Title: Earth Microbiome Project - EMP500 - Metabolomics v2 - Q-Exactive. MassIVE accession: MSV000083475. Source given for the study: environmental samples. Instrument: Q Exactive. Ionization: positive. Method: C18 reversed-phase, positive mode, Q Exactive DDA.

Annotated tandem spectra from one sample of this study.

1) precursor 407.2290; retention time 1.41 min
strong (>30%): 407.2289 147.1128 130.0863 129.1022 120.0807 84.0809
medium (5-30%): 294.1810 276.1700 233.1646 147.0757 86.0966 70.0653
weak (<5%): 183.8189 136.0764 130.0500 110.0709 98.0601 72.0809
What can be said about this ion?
Ion C20H31N4O5+, likely [M+H]+ of C20H30N4O5; structure open. (p = 0.99).
Ranked candidates for C20H30N4O5 [M+H]+: 0.22 CC(=O)NC(C)C(=O)NC(Cc1ccccc1)C(=O)NC(CCCCN)C(=O)O (in silico); 0.78 not listed

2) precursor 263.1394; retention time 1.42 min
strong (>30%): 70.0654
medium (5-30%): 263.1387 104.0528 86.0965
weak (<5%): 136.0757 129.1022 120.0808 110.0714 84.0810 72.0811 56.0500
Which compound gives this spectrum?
Main product ions: 86.0965 C5H12N+, 84.0810 C5H10N+, 70.0654 C4H8N+. Ion C14H19N2O3+, likely [M+H]+ of C14H18N2O3; structure open. (p = 0.95).
Ranked candidates for C14H18N2O3 [M+H]+: 0.31 Prolylyphenylalanine, O=C(O)C(Cc1ccccc1)NC(=O)C1CCCN1; 0.69 not listed

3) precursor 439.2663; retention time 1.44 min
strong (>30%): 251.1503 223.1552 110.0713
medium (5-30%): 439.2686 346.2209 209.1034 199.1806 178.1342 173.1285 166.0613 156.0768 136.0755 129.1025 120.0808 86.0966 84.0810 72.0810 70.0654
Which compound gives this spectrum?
Peaks explained: 251.1503 C12H19N4O2+, 223.1552 C11H19N4O+, 110.0713 C5H8N3+. Ion C20H35N6O5+, likely [M+H]+ of C20H34N6O5; structure open. Class: Polypeptides. (p = 0.98)

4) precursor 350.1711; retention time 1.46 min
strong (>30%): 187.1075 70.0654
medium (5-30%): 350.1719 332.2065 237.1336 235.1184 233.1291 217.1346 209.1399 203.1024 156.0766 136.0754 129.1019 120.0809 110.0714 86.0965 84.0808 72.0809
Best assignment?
Ion formula C17H24N3O5+; adduct and structure open. This ion alone may not settle the call. (p = 0.98)

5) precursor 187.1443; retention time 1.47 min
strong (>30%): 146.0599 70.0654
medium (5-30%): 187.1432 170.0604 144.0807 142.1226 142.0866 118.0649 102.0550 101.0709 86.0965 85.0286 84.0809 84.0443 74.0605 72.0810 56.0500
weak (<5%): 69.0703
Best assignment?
Ion formula C9H19N2O2+; adduct and structure open. (p = 0.99)

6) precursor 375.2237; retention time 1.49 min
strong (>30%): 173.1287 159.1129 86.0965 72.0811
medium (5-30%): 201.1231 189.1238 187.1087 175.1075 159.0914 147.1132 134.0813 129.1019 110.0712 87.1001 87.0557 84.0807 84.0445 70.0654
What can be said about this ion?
Ion C16H31N4O6+, likely [M+H]+ of C16H30N4O6; structure open. (p = 0.96)

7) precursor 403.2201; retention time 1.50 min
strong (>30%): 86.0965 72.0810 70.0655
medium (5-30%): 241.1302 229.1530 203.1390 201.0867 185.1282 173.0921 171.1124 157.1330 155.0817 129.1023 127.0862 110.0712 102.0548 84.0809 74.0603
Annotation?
Assigned ions: 155.0817 C7H11N2O2+, 86.0965 C5H12N+, 72.0810 C4H10N+, 70.0655 C4H8N+. Ion C17H31N4O7+, likely [M+H]+ of C17H30N4O7; structure open. (p = 0.92)

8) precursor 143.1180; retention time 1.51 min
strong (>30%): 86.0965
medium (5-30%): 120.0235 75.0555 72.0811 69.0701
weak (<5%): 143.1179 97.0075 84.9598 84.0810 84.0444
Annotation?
Ion formula C7H15N2O+; adduct and structure open. Class: Carboxylic acids and derivatives. (p = 1.00)

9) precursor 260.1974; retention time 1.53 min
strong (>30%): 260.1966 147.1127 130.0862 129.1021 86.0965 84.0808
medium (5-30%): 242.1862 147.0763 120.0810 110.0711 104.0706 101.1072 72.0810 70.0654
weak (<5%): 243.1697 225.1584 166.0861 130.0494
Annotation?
Ion C12H26N3O3+, likely [M+H]+ of C12H25N3O3; structure open. (p = 0.98).
Ranked candidates for C12H25N3O3 [M+H]+: 0.13 leucyllysine, CC(C)CC(N)C(=O)NC(CCCCN)C(=O)O; 0.04 isoleucyl-lysine, CCC(C)C(N)C(=O)NC(CCCCN)C(=O)O; 0.83 not listed

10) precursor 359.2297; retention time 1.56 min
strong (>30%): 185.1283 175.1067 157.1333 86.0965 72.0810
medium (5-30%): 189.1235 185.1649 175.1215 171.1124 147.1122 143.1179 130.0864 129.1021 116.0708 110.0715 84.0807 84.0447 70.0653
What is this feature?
Ion C16H31N4O5+, likely [M+H]+ of C16H30N4O5; structure open. (p = 0.94)

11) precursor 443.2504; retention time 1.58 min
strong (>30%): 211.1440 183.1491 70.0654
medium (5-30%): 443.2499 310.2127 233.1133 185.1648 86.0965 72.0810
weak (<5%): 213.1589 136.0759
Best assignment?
Fragment formulas: 211.1440 C11H19N2O2+, 183.1491 C10H19N2O+, 86.0965 C5H12N+, 70.0654 C4H8N+. Ion C20H35N4O7+, likely [M+H]+ of C20H34N4O7; structure open. (p = 1.00)

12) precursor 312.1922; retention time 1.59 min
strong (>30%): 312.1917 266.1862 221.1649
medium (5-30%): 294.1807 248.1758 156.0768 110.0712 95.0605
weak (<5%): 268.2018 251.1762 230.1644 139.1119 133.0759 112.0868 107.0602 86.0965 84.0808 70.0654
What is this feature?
Ion C15H26N3O4+, likely [M+H]+ of C15H25N3O4; structure open. (p = 0.95).
Ranked candidates for C15H25N3O4 [M+H]+: 0.19 CCCCCC1OC(O)CC1n1cnc(CC(N)C(=O)O)c1; 0.81 not listed

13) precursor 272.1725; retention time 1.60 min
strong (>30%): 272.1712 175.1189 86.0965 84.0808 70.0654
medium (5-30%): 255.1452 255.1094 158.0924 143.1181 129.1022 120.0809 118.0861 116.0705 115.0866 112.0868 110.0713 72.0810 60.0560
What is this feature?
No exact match. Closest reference: isoleucylarginine, CCC(C)C(N)C(=O)NC(CCCN=C(N)N)C(=O)O ([M+H]+ 288.2030), shifted by -16.0313 (-CH4). So [M+H]+ of C11H21N5O3. The formula is firmer than the structure.

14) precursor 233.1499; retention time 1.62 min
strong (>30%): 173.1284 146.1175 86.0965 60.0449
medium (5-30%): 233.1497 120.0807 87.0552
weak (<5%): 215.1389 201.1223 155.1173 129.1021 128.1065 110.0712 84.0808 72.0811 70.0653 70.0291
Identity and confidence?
Level 3: related to the [M+H]+ ion of Ser-Ile, CCC(C)C(NC(=O)C(N)CO)C(=O)O, with +CH2 (+14.0157 Da). Ion C10H21N2O4+, neutral C10H20N2O4. Likely change: one more CH2 (methylated form or homolog). The formula is firmer than the structure.

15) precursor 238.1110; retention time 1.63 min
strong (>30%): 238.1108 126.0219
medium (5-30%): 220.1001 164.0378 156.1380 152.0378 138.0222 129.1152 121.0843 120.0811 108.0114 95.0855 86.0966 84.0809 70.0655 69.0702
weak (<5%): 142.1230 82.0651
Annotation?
Ion C9H20NO4S+, likely [M+H]+ of C9H19NO4S; structure open. (p = 0.95)

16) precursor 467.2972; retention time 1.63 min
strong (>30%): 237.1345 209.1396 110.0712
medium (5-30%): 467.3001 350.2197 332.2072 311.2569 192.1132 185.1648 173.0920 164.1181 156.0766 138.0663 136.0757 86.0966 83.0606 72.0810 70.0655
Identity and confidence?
Ion C22H39N6O5+, likely [M+H]+ of C22H38N6O5; structure open. (p = 0.93)

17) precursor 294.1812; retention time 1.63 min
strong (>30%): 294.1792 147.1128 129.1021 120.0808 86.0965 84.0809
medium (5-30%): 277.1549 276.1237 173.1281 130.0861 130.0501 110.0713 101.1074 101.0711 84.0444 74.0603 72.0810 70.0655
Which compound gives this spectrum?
Ion formula C15H24N3O3+; adduct and structure open. Class: Carboxylic acids and derivatives. (p = 1.00)

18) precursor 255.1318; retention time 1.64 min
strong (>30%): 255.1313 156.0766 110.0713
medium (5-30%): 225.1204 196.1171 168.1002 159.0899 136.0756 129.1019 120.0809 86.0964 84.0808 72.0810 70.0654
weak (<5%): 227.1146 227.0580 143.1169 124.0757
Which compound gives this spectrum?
Ion C10H20N2NaO4+, likely [M+Na]+ of C10H20N2O4; structure open. This ion alone may not settle the call. (p = 0.93)

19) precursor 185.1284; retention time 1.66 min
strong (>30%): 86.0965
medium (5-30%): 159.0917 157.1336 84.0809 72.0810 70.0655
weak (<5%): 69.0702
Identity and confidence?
Ion formula C9H17N2O2+; adduct and structure open. (p = 1.00)

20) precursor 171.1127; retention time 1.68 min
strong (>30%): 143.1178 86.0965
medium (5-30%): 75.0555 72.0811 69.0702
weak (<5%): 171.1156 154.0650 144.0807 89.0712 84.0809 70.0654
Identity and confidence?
Ion formula C8H15N2O2+; adduct and structure open. Class: Carboxylic acids and derivatives. (p = 1.00).
Ranked candidates: 0.30 Gly-Ile, CCC(C)C(NC(=O)CN)C(=O)O as [M+H-H2O]+; 0.07 CCC(C)C1NC(=O)CNC1=O as [M+H]+; 0.03 Gly-Leu, CC(C)CC(NC(=O)CN)C(=O)O as [M+H-H2O]+; 0.60 not listed

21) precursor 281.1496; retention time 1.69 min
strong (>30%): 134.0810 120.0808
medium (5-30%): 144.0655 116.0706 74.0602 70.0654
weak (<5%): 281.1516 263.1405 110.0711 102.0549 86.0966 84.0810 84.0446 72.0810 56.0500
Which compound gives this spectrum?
Ion C14H21N2O4+, likely [M+H]+ of C14H20N2O4; structure open. (p = 0.99).
Ranked candidates for C14H20N2O4 [M+H]+: 0.21 COC(=O)C(NC(=O)C(N)Cc1ccccc1)C(C)O (in silico); 0.79 not listed

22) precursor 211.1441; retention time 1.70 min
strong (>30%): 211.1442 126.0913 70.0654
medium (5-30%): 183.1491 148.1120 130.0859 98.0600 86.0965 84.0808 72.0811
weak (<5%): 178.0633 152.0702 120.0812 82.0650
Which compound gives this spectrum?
Ion formula C11H19N2O2+; adduct and structure open. (p = 1.00)

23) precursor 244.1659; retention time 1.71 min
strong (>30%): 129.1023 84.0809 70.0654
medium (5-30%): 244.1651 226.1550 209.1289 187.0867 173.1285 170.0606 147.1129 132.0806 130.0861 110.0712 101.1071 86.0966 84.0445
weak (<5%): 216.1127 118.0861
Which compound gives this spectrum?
Ion C11H22N3O3+, likely [M+H]+ of C11H21N3O3; structure open. Class: Carboxylic acids and derivatives. (p = 0.94).
Ranked candidates for C11H21N3O3 [M+H]+: 0.10 Lysylproline, NCCCCC(N)C(=O)N1CCCC1C(=O)O; 0.10 prolyllysine, NCCCCC(NC(=O)C1CCCN1)C(=O)O; 0.80 not listed

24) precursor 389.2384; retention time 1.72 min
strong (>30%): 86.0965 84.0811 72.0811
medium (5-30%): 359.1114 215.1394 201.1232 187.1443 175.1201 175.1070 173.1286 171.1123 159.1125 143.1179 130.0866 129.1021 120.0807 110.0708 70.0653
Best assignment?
Ion C17H33N4O6+, likely [M+H]+ of C17H32N4O6; structure open. (p = 0.93)

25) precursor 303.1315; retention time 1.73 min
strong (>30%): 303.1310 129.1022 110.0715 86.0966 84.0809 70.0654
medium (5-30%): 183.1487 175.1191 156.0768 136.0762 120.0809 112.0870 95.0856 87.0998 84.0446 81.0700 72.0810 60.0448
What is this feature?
Ion C14H20N2NaO4+, likely [M+Na]+ of C14H20N2O4; structure open. This ion alone may not settle the call. (p = 0.92)

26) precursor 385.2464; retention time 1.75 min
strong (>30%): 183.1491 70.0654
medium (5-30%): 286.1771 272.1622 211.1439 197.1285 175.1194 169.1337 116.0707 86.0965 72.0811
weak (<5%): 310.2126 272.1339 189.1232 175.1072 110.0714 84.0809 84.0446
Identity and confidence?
Main product ions: 211.1439 C11H19N2O2+, 183.1491 C10H19N2O+, 70.0654 C4H8N+. Ion C18H33N4O5+, likely [M+H]+ of C18H32N4O5; structure open. (p = 0.98).
Ranked candidates for C18H32N4O5 [M+H]+: 0.14 CC(C)CC(NC(=O)C1CCCN1C(=O)C(N)C(C)C)C(=O)NCC(=O)O (in silico); 0.05 CCC(C)C(NC(=O)C1CCCN1C(=O)C(N)C(C)C)C(=O)NCC(=O)O (in silico); 0.81 not listed

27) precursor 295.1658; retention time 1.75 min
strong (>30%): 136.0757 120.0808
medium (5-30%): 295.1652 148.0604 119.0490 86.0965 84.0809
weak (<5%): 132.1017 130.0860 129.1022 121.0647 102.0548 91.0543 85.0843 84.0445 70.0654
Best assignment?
H-Tyr-Ile-OH, CCC(C)C(NC(=O)C(N)Cc1ccc(O)cc1)C(=O)O or a close isomer (C15H22N2O4, [M+H]+). (p = 0.90).
Ranked candidates for C15H22N2O4 [M+H]+: 0.08 H-Tyr-Ile-OH, CCC(C)C(NC(=O)C(N)Cc1ccc(O)cc1)C(=O)O; 0.08 H-Tyr-Leu-OH, CC(C)CC(NC(=O)C(N)Cc1ccc(O)cc1)C(=O)O; 0.84 not listed

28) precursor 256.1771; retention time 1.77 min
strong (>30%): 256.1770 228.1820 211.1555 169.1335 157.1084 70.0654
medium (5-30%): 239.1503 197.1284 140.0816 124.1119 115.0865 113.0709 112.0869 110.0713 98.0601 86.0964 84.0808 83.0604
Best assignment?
Fragments: 228.1820 C10H22N5O+, 211.1555 C10H19N4O+, 169.1335 C9H17N2O+, 157.1084 C6H13N4O+, 112.0869 C5H10N3+, 70.0654 C4H8N+. Ion formula probably C11H22N5O2+. (p = 0.66)

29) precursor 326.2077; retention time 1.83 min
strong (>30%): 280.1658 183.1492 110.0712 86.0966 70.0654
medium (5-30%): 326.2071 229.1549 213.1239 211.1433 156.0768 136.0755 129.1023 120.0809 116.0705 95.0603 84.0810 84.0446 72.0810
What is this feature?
Fragment formulas: 280.1658 C14H22N3O3+, 183.1492 C10H19N2O+, 110.0712 C5H8N3+, 86.0966 C5H12N+, 84.0810 C5H10N+, 70.0654 C4H8N+. Ion C16H28N3O4+, likely [M+H]+ of C16H27N3O4; structure open. (p = 0.93).
Ranked candidates for C16H27N3O4 [M+H]+: 0.39 Pro-Ile-Pro, CCC(C)C(NC(=O)C1CCCN1)C(=O)N1CCCC1C(=O)O; 0.07 Pro-Leu-Pro, CC(C)CC(NC(=O)C1CCCN1)C(=O)N1CCCC1C(=O)O; 0.04 Ile-Pro-Pro, CCC(C)C(N)C(=O)N1CCCC1C(=O)N1CCCC1C(=O)O; 0.50 not listed
